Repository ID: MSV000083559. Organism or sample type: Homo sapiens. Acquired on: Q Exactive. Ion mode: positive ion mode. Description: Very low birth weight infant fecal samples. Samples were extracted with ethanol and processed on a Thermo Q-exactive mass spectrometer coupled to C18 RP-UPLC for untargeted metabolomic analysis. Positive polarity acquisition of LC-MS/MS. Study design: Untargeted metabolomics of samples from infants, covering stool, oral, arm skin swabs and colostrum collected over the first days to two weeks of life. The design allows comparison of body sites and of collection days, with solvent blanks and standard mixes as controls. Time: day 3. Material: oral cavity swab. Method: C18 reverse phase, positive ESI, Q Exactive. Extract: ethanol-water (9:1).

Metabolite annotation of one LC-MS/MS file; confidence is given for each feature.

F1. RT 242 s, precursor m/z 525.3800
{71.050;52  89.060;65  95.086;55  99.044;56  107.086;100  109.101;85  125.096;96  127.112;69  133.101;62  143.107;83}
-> Ion C30H53O7+, likely [M+H]+ of C30H52O7; structure open. Class: Prenol lipids. Confidence 0.91.
Fragment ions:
  71.050 C4H7O+
  95.086 C7H11+
  99.044 C5H7O2+
  107.086 C8H11+
  109.101 C8H13+
  125.096 C8H13O+
  127.112 C8H15O+
  133.101 C10H13+
  143.107 C8H15O2+

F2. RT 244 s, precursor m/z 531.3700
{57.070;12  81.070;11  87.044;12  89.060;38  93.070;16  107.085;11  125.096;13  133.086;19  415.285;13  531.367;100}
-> Ion C30H52NaO6+, likely [M+Na]+ of C30H52O6; structure open. Confidence 0.96.
Fragment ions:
  57.070 C4H9+
  81.070 C6H9+
  87.044 C4H7O2+
  93.070 C7H9+
  107.085 C8H11+
  125.096 C8H13O+
  415.285 C24H40NaO4+
  531.367 precursor

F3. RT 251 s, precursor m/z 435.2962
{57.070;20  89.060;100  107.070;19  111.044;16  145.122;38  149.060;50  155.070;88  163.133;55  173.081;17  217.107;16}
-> Neutral formula C22H42O8 ([M+H]+); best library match Bis[2-(2-butoxyethoxy)ethyl] hexandioate, SMILES CCCCOCCOCCOC(=O)CCCCC(=O)OCCOCCOCCCC.
Fragment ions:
  57.070 C4H9+
  89.060 C4H9O2+
  107.070 C4H11O3+
  111.044 C6H7O2+
  145.122 C8H17O2+
  155.070 C8H11O3+
  163.133 C8H19O3+
  173.081 C8H13O4+
  217.107 C10H17O5+

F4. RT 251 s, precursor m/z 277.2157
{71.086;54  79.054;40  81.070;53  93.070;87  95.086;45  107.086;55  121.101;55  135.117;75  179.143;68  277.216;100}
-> The ion is C16H30NaO2+. Another ion of the same compound would help confirm this. Confidence 0.95.
Fragment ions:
  71.086 C5H11+
  79.054 C6H7+
  81.070 C6H9+
  93.070 C7H9+
  95.086 C7H11+
  107.086 C8H11+
  121.101 C9H13+
  135.117 C10H15+
  179.143 C12H19O+ (loss of C4H11NaO)
  277.216 precursor
